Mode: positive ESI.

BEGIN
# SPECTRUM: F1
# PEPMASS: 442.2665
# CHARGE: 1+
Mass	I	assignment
70.0655	0.67	C4H8N+
71.0690	0.03
72.0811	0.05	C4H10N+
86.0967	0.16	C5H12N+
133.0614	0.09	C4H9N2O3+
185.1656	0.07	C10H21N2O+
213.0878	0.14	C9H13N2O4+
230.1140	1.00	C9H16N3O4+
231.1177	0.10
245.1135	0.04	C10H17N2O5+
END
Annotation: C20H36N5O6+; most likely C20H35N5O6 as [M+H]+. No structure assigned. RT 48 s.
Chance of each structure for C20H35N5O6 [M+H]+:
- 7% CC(C)CC(N)C(=O)NC(C(=O)N1CCCC1C(=O)NC(CC(N)=O)C(=O)O)C(C)C (in silico)
- 4% CCC(C)C(N)C(=O)NC(C(=O)N1CCCC1C(=O)NC(CC(N)=O)C(=O)O)C(C)C (in silico)
- 89% something else

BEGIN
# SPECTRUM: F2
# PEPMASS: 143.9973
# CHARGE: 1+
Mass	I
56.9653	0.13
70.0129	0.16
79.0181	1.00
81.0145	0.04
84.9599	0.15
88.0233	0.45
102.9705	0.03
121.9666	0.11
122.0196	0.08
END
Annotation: Unknown. RT 106 s.

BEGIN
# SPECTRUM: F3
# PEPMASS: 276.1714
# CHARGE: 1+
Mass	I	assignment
60.0450	0.23	C2H6NO+
84.0810	0.32	C5H10N+
86.0967	0.95	C5H12N+
117.0663	0.29	C4H9N2O2+
120.0813	0.34	C8H10N+
132.1026	0.47	C6H14NO2+
145.0614	0.31
175.0873	0.28	C10H11N2O+
259.1447	1.00	C15H19N2O2+ (loss of NH3)
276.1711	0.65	precursor
END
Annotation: Composition C15H22N3O2+; not identified further. Likely class: Carboxylic acids and derivatives. RT 42 s.
Chance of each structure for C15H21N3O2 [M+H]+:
- 11% 3-(4-aminobutyl)-6-benzylpiperazine-2,5-dione, NCCCCC1NC(=O)C(Cc2ccccc2)NC1=O
- 89% something else

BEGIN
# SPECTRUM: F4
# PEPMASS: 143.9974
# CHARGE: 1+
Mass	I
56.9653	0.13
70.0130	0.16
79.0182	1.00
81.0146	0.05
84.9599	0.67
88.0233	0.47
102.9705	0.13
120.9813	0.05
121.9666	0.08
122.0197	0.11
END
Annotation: Unassigned. RT 44 s.

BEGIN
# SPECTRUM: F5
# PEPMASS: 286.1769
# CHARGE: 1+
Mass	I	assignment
70.0656	1.00	C4H8N+
72.0812	0.19	C4H10N+
84.0810	0.09	C5H10N+
86.0967	0.44	C5H12N+
116.0710	0.15	C5H10NO2+
127.0871	0.58	C6H11N2O+
155.0819	0.36	C7H11N2O2+
173.0927	0.09	C7H13N2O3+
229.1549	0.12	C11H21N2O3+ (loss of C2H3NO)
286.1768	0.11	precursor
END
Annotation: C13H24N3O4+; most likely C13H23N3O4 as [M+H]+. No structure assigned. RT 85 s.
Chance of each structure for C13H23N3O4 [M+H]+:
- 15% Gly-Pro-Ile, CCC(C)C(NC(=O)C1CCCN1C(=O)CN)C(=O)O
- 10% Gly-Pro-Leu, CC(C)CC(NC(=O)C1CCCN1C(=O)CN)C(=O)O
- 75% something else

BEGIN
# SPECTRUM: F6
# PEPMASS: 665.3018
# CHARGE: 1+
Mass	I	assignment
86.0967	0.75	C5H12N+
102.0551	0.31	C4H8NO2+
126.0557	0.24	C6H8NO2+
154.0504	0.23	C7H8NO3+
171.0767	0.25	C7H11N2O3+
173.1290	0.37	C8H17N2O2+
189.0876	0.90	C7H13N2O4+
199.0724	0.33
217.0823	1.00	C8H13N2O5+
415.1461	0.34
END
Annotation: C26H45N6O14+; most likely C26H44N6O14 as [M+H]+. No structure assigned. RT 73 s.

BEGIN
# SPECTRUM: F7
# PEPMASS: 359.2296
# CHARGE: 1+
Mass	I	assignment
72.0811	0.05	C4H10N+
86.0966	1.00	C5H12N+
87.1000	0.06
131.1185	0.19	C6H15N2O+
183.1135	0.08	C9H15N2O2+
225.1237	0.09	C11H17N2O3+
228.1347	0.16	C10H18N3O3+
229.1188	0.10	C10H17N2O4+
242.1503	0.23	C11H20N3O3+
246.1452	0.05	C10H20N3O4+
END
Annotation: C16H31N4O5+; most likely C16H30N4O5 as [M+H]+. No structure assigned. RT 109 s.
Chance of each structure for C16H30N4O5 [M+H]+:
- 19% Ile-Gln-Val, CCC(C)C(N)C(=O)NC(CCC(N)=O)C(=O)NC(C(=O)O)C(C)C
- 11% Leu-Gln-Val, CC(C)CC(N)C(=O)NC(CCC(N)=O)C(=O)NC(C(=O)O)C(C)C
- 70% something else

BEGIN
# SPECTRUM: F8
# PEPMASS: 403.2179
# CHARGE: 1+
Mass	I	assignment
70.0655	0.16	C4H8N+
72.0812	1.00	C4H10N+
86.0967	0.66	C5H12N+
102.0552	0.18	C4H8NO2+
143.1184	0.16	C7H15N2O+
173.0926	0.17	C7H13N2O3+
187.0720	0.20	C7H11N2O4+
201.0879	0.19	C8H13N2O4+
203.1398	0.18	C9H19N2O3+
217.1553	0.16	C10H21N2O3+
END
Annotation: C17H31N4O7+; most likely C17H30N4O7 as [M+H]+. No structure assigned. Likely class: Polypeptides. RT 80 s.

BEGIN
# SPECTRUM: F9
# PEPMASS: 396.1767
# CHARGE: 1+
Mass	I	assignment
72.0812	1.00	C4H10N+
86.0966	0.45	C5H12N+
120.0813	0.34	C8H10N+
136.0764	0.70	C8H10NO+
165.0550	0.19	C9H9O3+
169.0976	0.24	C8H13N2O2+
182.0820	0.37	C9H12NO3+
187.1085	0.30	C8H15N2O3+
215.1032	0.31	C9H15N2O4+
297.1087	0.18	C13H17N2O6+ (loss of C5H9NO)
END
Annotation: C18H26N3O7+; most likely C18H25N3O7 as [M+H]+. No structure assigned. RT 84 s.
Chance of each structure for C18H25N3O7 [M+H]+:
- 49% Val-Asp-Tyr, CC(C)C(N)C(=O)NC(CC(=O)O)C(=O)NC(Cc1ccc(O)cc1)C(=O)O
- 51% something else

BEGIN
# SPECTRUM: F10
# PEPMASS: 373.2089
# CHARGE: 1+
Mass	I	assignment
70.0655	0.73	C4H8N+
71.0689	0.04
86.0966	0.08	C5H12N+
131.0821	0.07	C5H11N2O2+
159.0767	0.05	C6H11N2O3+
169.1339	0.04
215.1395	1.00	C10H19N2O3+
216.1430	0.12
END
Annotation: C16H29N4O6+; most likely C16H28N4O6 as [M+H]+. No structure assigned. RT 39 s.
Chance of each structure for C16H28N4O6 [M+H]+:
- 6% CC(NC(=O)C(N)CO)C(=O)N1CCCC1C(=O)NC(C(=O)O)C(C)C (in silico)
- 6% CC(N)C(=O)NC(CO)C(=O)N1CCCC1C(=O)NC(C(=O)O)C(C)C (in silico)
- 88% something else

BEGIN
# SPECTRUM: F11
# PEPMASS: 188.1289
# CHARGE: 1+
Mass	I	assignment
95.0857	0.07	C7H11+ (loss of C2H7NO3)
96.0810	0.05	C6H10N+ (loss of C3H8O3)
110.0605	0.08	C6H8NO+ (loss of C3H10O2)
110.0968	0.40	C7H12N+ (loss of C2H6O3)
138.0921	1.00	C8H12NO+ (loss of CH6O2)
139.0953	0.10
140.1077	0.13	C8H14NO+ (loss of CH4O2)
156.1022	0.40	C8H14NO2+ (loss of CH4O)
170.1180	0.52	C9H16NO2+ (loss of H2O)
171.1215	0.06
END
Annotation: C9H18NO3+; most likely C9H17NO3 as [M+H]+. No structure assigned. RT 113 s.

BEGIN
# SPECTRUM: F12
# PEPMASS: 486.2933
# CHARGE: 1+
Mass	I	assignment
70.0655	0.61	C4H8N+
86.0966	0.21	C5H12N+
157.0975	0.19	C7H13N2O2+
157.1338	0.10	C8H17N2O+
185.0928	0.18	C8H13N2O3+
185.1292	0.13	C9H17N2O2+
215.1395	1.00	C10H19N2O3+
216.1430	0.12
284.1609	0.08	C13H22N3O4+
302.1715	0.20	C13H24N3O5+
END
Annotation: C22H40N5O7+; most likely C22H39N5O7 as [M+H]+. No structure assigned. RT 117 s.
Chance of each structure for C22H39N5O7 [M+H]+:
- 6% CC(C)CC(NC(=O)C(C)N)C(=O)NC(CO)C(=O)N1CCCC1C(=O)NC(C(=O)O)C(C)C (in silico)
- 6% CC(C)CC(N)C(=O)NC(C)C(=O)NC(CO)C(=O)N1CCCC1C(=O)NC(C(=O)O)C(C)C (in silico)
- 88% something else

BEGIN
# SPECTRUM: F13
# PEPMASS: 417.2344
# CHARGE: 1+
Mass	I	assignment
70.0655	0.21	C4H8N+
72.0811	0.54	C4H10N+
86.0966	1.00	C5H12N+
118.0866	0.08	C5H12NO2+
129.1027	0.08	C6H13N2O+
143.1185	0.10	C7H15N2O+
183.1134	0.07	C9H15N2O2+
189.1240	0.18	C8H17N2O3+
201.1242	0.15	C9H17N2O3+
229.1187	0.22	C10H17N2O4+
END
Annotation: C18H33N4O7+; most likely C18H32N4O7 as [M+H]+. No structure assigned. RT 100 s.

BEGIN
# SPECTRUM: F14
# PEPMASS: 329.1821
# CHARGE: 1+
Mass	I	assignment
70.0656	1.00	C4H8N+
72.0812	0.52	C4H10N+
86.0967	0.56	C5H12N+
116.0710	0.35	C5H10NO2+
169.0974	0.13	C8H13N2O2+
183.1500	0.17	C10H19N2O+
185.0931	0.18	C8H13N2O3+
186.1246	0.47	C8H16N3O2+
214.1194	0.14	C9H16N3O3+
215.1396	0.15	C10H19N2O3+
END
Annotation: C14H25N4O5+; most likely C14H24N4O5 as [M+H]+. No structure assigned. RT 37 s.
Chance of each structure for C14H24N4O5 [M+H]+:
- 48% Asn-Val-Pro, CC(C)C(NC(=O)C(N)CC(N)=O)C(=O)N1CCCC1C(=O)O
- 52% something else

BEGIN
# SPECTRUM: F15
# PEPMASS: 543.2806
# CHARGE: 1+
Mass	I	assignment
70.0655	1.00	C4H8N+
86.0967	0.29	C5H12N+
167.0819	0.12	C8H11N2O2+
187.0722	0.12
204.0986	0.24	C7H14N3O4+
212.1037	0.37	C9H14N3O3+
215.1394	0.10	C10H19N2O3+
284.1245	0.20	C12H18N3O5+
301.1512	0.92
302.1551	0.15
END
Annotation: C23H39N6O9+; most likely C23H38N6O9 as [M+H]+. No structure assigned. RT 57 s.

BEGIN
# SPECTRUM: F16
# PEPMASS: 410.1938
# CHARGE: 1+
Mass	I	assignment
70.0656	0.23	C4H8N+
72.0812	1.00	C4H10N+
102.0553	0.18	C4H8NO2+
136.0764	0.20	C8H10NO+
182.0821	0.15	C9H12NO3+
201.1244	0.59	C9H17N2O3+
213.1241	0.42	C10H17N2O3+
229.1188	0.35	C10H17N2O4+
247.1080	0.09	C13H15N2O3+
293.1135	0.12	C14H17N2O5+
END
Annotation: C19H28N3O7+; most likely C19H27N3O7 as [M+H]+. No structure assigned. Likely class: Polypeptides. RT 87 s.
Chance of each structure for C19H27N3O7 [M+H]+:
- 48% Val-Glu-Tyr, CC(C)C(N)C(=O)NC(CCC(=O)O)C(=O)NC(Cc1ccc(O)cc1)C(=O)O
- 8% Glu-Val-Tyr, CC(C)C(NC(=O)C(N)CCC(=O)O)C(=O)NC(Cc1ccc(O)cc1)C(=O)O
- 44% something else

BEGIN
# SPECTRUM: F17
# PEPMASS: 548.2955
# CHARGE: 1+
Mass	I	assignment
70.0656	0.18	C4H8N+
72.0811	0.20	C4H10N+
86.0967	1.00	C5H12N+
159.1131	0.66	C7H15N2O2+
187.1085	0.51	C8H15N2O3+
213.0877	0.12	C9H13N2O4+
215.1395	0.32	C10H19N2O3+
231.0980	0.31	C9H15N2O5+
243.1344	0.35	C11H19N2O4+
300.1923	0.14	C14H26N3O4+
END
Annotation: C23H42N5O10+; most likely C23H41N5O10 as [M+H]+. No structure assigned. Likely class: Carboxylic acids and derivatives. RT 111 s.
Chance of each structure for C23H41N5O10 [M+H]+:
- 14% CC(C)CC(NC(=O)C(NC(=O)C(N)CO)C(C)C)C(=O)NC(CCC(=O)O)C(=O)NC(C(=O)O)C(C)O (in silico)
- 86% something else

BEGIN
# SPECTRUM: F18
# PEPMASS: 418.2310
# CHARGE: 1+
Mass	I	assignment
72.0812	0.22	C4H10N+
74.0604	0.22	C3H8NO+
86.0967	0.70	C5H12N+
87.0555	0.23	C3H7N2O+
101.0712	0.20	C4H9N2O+
170.0453	0.30	C7H8NO4+
187.0722	0.39	C7H11N2O4+
187.1449	1.00	C9H19N2O2+
204.0986	0.65	C7H14N3O4+
215.1396	0.26	C10H19N2O3+
END
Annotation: C17H32N5O7+; most likely C17H31N5O7 as [M+H]+. No structure assigned. Likely class: Polypeptides. RT 47 s.
Chance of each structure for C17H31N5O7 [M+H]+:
- 10% CC(C)CC(NC(=O)C(N)C(C)O)C(=O)NC(CC(N)=O)C(=O)NC(C)C(=O)O (in silico)
- 4% CCC(C)C(NC(=O)C(N)C(C)O)C(=O)NC(CC(N)=O)C(=O)NC(C)C(=O)O (in silico)
- 86% something else

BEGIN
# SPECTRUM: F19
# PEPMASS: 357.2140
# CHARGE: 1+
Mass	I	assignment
70.0655	0.92	C4H8N+
72.0812	0.26	C4H10N+
86.0967	1.00	C5H12N+
116.0710	0.44	C5H10NO2+
129.1026	0.15	C6H13N2O+
132.1026	0.19	C6H14NO2+
181.0976	0.19	C9H13N2O2+
187.1084	0.54	C8H15N2O3+
209.0927	0.16	C10H13N2O3+
215.1395	0.21	C10H19N2O3+
END
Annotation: C16H29N4O5+; most likely C16H28N4O5 as [M+H]+. No structure assigned. RT 76 s.

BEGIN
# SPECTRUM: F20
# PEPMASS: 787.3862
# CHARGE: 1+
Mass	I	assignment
70.0655	0.50	C4H8N+
72.0812	0.12	C4H10N+
86.0966	0.15	C5H12N+
189.0878	0.30	C7H13N2O4+
197.1294	0.11	C10H17N2O2+
213.0877	0.12	C9H13N2O4+
217.0824	0.54	C8H13N2O5+
230.1140	1.00	C9H16N3O4+
346.1252	0.37
459.2094	0.18
END
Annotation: C33H55N8O14+; most likely C33H54N8O14 as [M+H]+. No structure assigned. RT 116 s.
Chance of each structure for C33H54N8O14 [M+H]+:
- 11% CCC(C)C(NC(=O)C(CCC(=O)O)NC(=O)C(CCC(=O)O)NC(=O)C(N)CO)C(=O)NC(C(=O)N1CCCC1C(=O)NC(CC(N)=O)C(=O)O)C(C)C (in silico)
- 89% something else

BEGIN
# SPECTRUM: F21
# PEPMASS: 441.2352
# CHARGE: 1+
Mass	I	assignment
70.0655	1.00	C4H8N+
72.0811	0.13	C4H10N+
86.0967	0.15	C5H12N+
116.0710	0.30	C5H10NO2+
169.1340	0.71	C9H17N2O+
197.1293	0.41	C10H17N2O2+
213.1241	0.10	C10H17N2O3+
227.1030	0.42	C10H15N2O4+
230.1140	0.34	C9H16N3O4+
326.1716	0.30	C15H24N3O5+
END
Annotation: C20H33N4O7+; most likely C20H32N4O7 as [M+H]+. No structure assigned. RT 68 s.
Chance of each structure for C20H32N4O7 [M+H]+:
- 22% CC(C)C(NC(=O)C1CCCN1)C(=O)NC(CCC(=O)O)C(=O)N1CCCC1C(=O)O (in silico)
- 78% something else

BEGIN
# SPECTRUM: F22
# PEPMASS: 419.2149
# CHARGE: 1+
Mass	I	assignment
72.0812	0.56	C4H10N+
86.0967	0.47	C5H12N+
102.0552	0.45	C4H8NO2+
132.1025	0.49	C6H14NO2+
155.0820	0.26	C7H11N2O2+
173.0927	0.76	C7H13N2O3+
173.1291	0.57	C8H17N2O2+
201.0880	0.50	C8H13N2O4+
201.1243	0.35	C9H17N2O3+
219.1345	1.00	C9H19N2O4+
END
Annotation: C17H31N4O8+; most likely C17H30N4O8 as [M+H]+. No structure assigned. RT 69 s.

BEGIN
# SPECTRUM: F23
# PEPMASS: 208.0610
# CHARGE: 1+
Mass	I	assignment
84.9599	0.50
102.9705	0.10
120.9812	0.03
125.9867	0.08
143.9973	0.17
162.0551	1.00	C9H8NO2+ (loss of CH2O2)
163.0584	0.11
190.0504	0.06	C10H8NO3+ (loss of H2O)
END
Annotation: C10H10NO4+; most likely C10H9NO4 as [M+H]+. No structure assigned. RT 98 s.
Chance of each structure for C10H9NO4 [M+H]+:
- 9% 2-(6-hydroxy-2-oxo-1,3-dihydroindol-3-yl)acetic acid, O=C(O)CC1C(=O)Nc2cc(O)ccc21
- 6% 2-(7-hydroxy-2-oxo-1,3-dihydroindol-3-yl)acetic acid, O=C(O)CC1C(=O)Nc2c(O)cccc21
- 4% 2-(5-hydroxy-2-oxo-1,3-dihydroindol-3-yl)acetic acid, O=C(O)CC1C(=O)Nc2ccc(O)cc21 (in silico)
- 3% 2-(5,6-dihydroxy-1H-indol-3-yl)acetic acid, O=C(O)Cc1c[nH]c2cc(O)c(O)cc12
- 78% something else

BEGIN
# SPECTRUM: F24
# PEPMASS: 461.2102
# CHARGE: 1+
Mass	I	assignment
70.0656	0.05	C4H8N+
72.0812	0.07	C4H10N+
86.0967	0.26	C5H12N+
112.0373	0.04
129.1029	0.04	C6H13N2O+
201.0880	0.07	C8H13N2O4+
215.1396	0.05	C10H19N2O3+
224.0898	0.04	C9H15NNaO4+
242.1004	1.00	C9H17NNaO5+
243.1040	0.12
END
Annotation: Composition C18H34N2NaO10+; not identified further. RT 36 s.

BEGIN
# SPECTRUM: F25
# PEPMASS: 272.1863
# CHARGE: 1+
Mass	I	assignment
58.0657	1.00	C3H8N+
81.0702	0.09	C6H9+
84.0810	0.08	C5H10N+
86.0967	0.24	C5H12N+
120.0813	0.10	C8H10N+
123.1173	0.24	C9H15+
140.1441	0.08	C9H18N+
202.0621	0.22
246.0514	0.29
272.1862	0.79	precursor
END
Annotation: C14H26NO4+; most likely C14H25NO4 as [M+H]+. No structure assigned. RT 112 s.
Chance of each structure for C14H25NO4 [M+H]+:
- 23% CC1(C)CC(OC(=O)CCCC(=O)O)CC(C)(C)N1
- 21% COC(=O)CCC(=O)OC1CC(C)(C)NC(C)(C)C1
- 56% something else

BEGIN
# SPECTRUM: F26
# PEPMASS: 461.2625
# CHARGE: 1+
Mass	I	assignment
72.0812	0.75	C4H10N+
84.0446	0.13	C4H6NO+
86.0966	1.00	C5H12N+
102.0553	0.19	C4H8NO2+
120.0660	0.25	C4H10NO3+
185.1656	0.73	C10H21N2O+
213.0876	0.25	C9H13N2O4+
213.1603	0.38	C11H21N2O2+
231.0979	0.65	C9H15N2O5+
249.1083	0.12	C9H17N2O6+
END
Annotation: C20H37N4O8+; most likely C20H36N4O8 as [M+H]+. No structure assigned. RT 78 s.

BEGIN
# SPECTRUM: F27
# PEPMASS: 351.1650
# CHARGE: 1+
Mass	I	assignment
70.0656	0.17	C4H8N+
72.0812	0.17	C4H10N+
86.0967	0.24	C5H12N+
110.0716	0.11	C5H8N3+
120.0813	1.00	C8H10N+
187.0723	0.17	C7H11N2O4+
212.1112	0.17
230.1215	0.14
249.1240	0.29	C13H17N2O3+
351.1644	0.31	precursor
END
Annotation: C14H24N4NaO5+; most likely C14H24N4O5 as [M+Na]+. No structure assigned. Another ion of the same compound would help confirm this. RT 37 s.

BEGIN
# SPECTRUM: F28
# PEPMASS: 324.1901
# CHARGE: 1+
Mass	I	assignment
70.0655	0.21	C4H8N+
72.0812	0.07	C4H10N+
86.0966	0.24	C5H12N+
110.0717	0.07	C5H8N3+
116.0710	0.07	C5H10NO2+
120.0813	0.17	C8H10N+
183.1500	0.09	C10H19N2O+
211.1060	0.39	C8H16N2NaO3+
225.1214	0.31	C9H18N2NaO3+ (loss of C5H9NO)
324.1900	1.00	precursor
END
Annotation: C14H27N3NaO4+; most likely C14H27N3O4 as [M+Na]+. No structure assigned. Another ion of the same compound would help confirm this. RT 110 s.

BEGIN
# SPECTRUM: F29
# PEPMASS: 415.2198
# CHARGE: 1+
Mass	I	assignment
70.0656	1.00	C4H8N+
72.0812	0.25	C4H10N+
86.0967	0.42	C5H12N+
127.0872	0.08	C6H11N2O+
155.0819	0.27	C7H11N2O2+
203.1036	0.17	C8H15N2O4+
231.0979	0.08	C9H15N2O5+
243.1346	0.10	C11H19N2O4+
284.1247	0.14	C12H18N3O5+
415.2193	0.10	precursor
END
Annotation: C18H31N4O7+; most likely C18H30N4O7 as [M+H]+. No structure assigned. RT 81 s.
Chance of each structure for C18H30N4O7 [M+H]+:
- 10% CCC(C)C(NC(=O)C(CCC(=O)O)NC(=O)CNC(=O)C1CCCN1)C(=O)O (in silico)
- 9% CC(C)CC(NC(=O)C(CCC(=O)O)NC(=O)CNC(=O)C1CCCN1)C(=O)O (in silico)
- 81% something else

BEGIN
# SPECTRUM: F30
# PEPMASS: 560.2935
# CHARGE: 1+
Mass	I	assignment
70.0655	0.61	C4H8N+
74.0603	0.03
86.0967	0.19	C5H12N+
168.0659	0.03
199.1086	0.04	C9H15N2O3+
203.1036	0.18	C8H15N2O4+
217.1187	1.00	C9H17N2O4+
218.1223	0.10
231.0980	0.33	C9H15N2O5+
330.2029	0.04
END
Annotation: C24H42N5O10+; most likely C24H41N5O10 as [M+H]+. No structure assigned. RT 110 s.
Chance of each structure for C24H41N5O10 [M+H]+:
- 20% CCC(C)C(NC(=O)C(CCC(=O)O)NC(=O)C(N)C(C)O)C(=O)N1CCCC1C(=O)NC(C(=O)O)C(C)O (in silico)
- 80% something else

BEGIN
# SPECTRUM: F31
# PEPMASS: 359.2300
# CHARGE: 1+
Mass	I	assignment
70.0655	0.12	C4H8N+
72.0812	0.23	C4H10N+
86.0967	1.00	C5H12N+
110.0716	0.07	C5H8N3+
130.0505	0.07	C5H8NO3+
133.0614	0.08	C4H9N2O3+
147.0770	0.11	C5H11N2O3+
185.1656	0.31	C10H21N2O+
199.1815	0.19	C11H23N2O+
213.1604	0.12	C11H21N2O2+
END
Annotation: C16H31N4O5+; most likely C16H30N4O5 as [M+H]+. No structure assigned. RT 36 s.

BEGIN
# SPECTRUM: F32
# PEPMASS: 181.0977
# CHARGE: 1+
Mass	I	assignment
72.9375	0.17
110.0968	0.17	C7H12N+ (loss of C2HNO2)
113.9641	0.34
131.9749	0.15
136.0764	0.21	C8H10NO+ (loss of CH3NO)
138.0921	1.00	C8H12NO+ (loss of HNCO)
141.9592	0.11
159.9695	0.12
164.0709	0.10	C9H10NO2+ (loss of NH3)
165.0551	0.10
END
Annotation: Composition C9H13N2O2+; not identified further. RT 40 s.

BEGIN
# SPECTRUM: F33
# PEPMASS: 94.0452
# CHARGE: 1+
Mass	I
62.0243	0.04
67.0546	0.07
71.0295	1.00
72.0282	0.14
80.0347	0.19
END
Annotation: Unassigned. RT 100 s.

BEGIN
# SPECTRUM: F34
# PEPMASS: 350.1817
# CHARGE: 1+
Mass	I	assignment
60.0813	0.03	C3H10N+
72.0811	0.02	C4H10N+
73.0288	0.05	C3H5O2+
148.1337	0.12	C7H18NO2+
218.1391	0.08	C10H20NO4+
262.1290	0.04	C11H20NO6+ (loss of C4H8O2)
290.1602	0.09	C13H24NO6+ (loss of C2H4O2)
304.1760	0.15	C14H26NO6+ (loss of CH2O2)
305.1793	0.03
350.1815	1.00	precursor
END
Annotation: Composition C15H28NO8+; not identified further. RT 67 s.

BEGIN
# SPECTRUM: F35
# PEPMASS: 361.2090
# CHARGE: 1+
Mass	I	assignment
72.0812	0.28	C4H10N+
74.0604	0.69	C3H8NO+
84.0447	0.17	C4H6NO+
86.0967	1.00	C5H12N+
102.0552	0.15	C4H8NO2+
119.0820	0.39	C4H11N2O2+
132.1025	0.23	C6H14NO2+
147.0770	0.34	C5H11N2O3+
187.1449	0.29	C9H19N2O2+
230.1140	0.29	C9H16N3O4+
END
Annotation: C15H29N4O6+; most likely C15H28N4O6 as [M+H]+. No structure assigned. RT 63 s.

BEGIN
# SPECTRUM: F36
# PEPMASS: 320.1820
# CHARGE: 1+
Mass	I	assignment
60.0449	0.25	C2H6NO+
74.0604	0.24	C3H8NO+
86.0967	0.48	C5H12N+
98.0604	0.24	C5H8NO+
116.0711	1.00	C5H10NO2+
132.1026	0.25	C6H14NO2+
143.0821	0.67	C6H11N2O2+
161.0925	0.71	C6H13N2O3+
189.0878	0.67	C7H13N2O4+
302.1718	0.19	C13H24N3O5+ (loss of H2O)
END
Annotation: C13H26N3O6+; most likely C13H25N3O6 as [M+H]+. No structure assigned. RT 47 s.
Chance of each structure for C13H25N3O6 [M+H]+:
- 11% Ser-Thr-Ile, CCC(C)C(NC(=O)C(NC(=O)C(N)CO)C(C)O)C(=O)O
- 10% Ser-Thr-Leu, CC(C)CC(NC(=O)C(NC(=O)C(N)CO)C(C)O)C(=O)O
- 79% something else

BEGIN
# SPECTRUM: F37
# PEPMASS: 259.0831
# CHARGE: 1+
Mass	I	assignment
70.0656	0.01
86.0966	0.01
170.0717	0.04	C10H8N3+ (loss of C2H3NO3)
172.9528	0.01
188.0827	0.13	C10H10N3O+ (loss of C2HNO2)
214.0620	0.02	C11H8N3O2+ (loss of CH3NO)
216.0773	0.03	C11H10N3O2+ (loss of HNCO)
232.0722	0.13	C11H10N3O3+ (loss of HCN)
233.0759	0.02
259.0832	1.00	precursor
END
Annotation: C12H11N4O3+; most likely C12H10N4O3 as [M+H]+. No structure assigned. RT 115 s.
Chance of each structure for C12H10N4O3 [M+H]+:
- 17% 11-hydroxylumichrome, Cc1cc2nc3[nH]c(=O)[nH]c(=O)c3nc2cc1CO
- 4% 8-methoxy-7-methyl-1H-benzo[g]pteridine-2,4-dione, COc1cc2nc3[nH]c(=O)[nH]c(=O)c3nc2cc1C
- 3% 8-(hydroxymethyl)-7-methyl-1H-benzo[g]pteridine-2,4-dione, Cc1cc2nc3c(=O)[nH]c(=O)nc-3[nH]c2cc1CO (in silico)
- 76% something else

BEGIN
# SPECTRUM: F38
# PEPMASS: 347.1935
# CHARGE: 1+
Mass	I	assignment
60.0449	0.36	C2H6NO+
72.0812	0.31	C4H10N+
74.0604	0.91	C3H8NO+
86.0967	1.00	C5H12N+
147.0770	0.49	C5H11N2O3+
171.0768	0.35	C7H11N2O3+
173.1291	0.28	C8H17N2O2+
189.0878	0.71	C7H13N2O4+
216.0983	0.55	C8H14N3O4+
217.0824	0.45	C8H13N2O5+
END
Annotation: C14H27N4O6+; most likely C14H26N4O6 as [M+H]+. No structure assigned. RT 52 s.

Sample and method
Organism or sample type: Mus musculus
Instrument: Q-Exactive
Material: feces
Genotype: Apoe knockout
Title: ApoEKO IHC mousegut
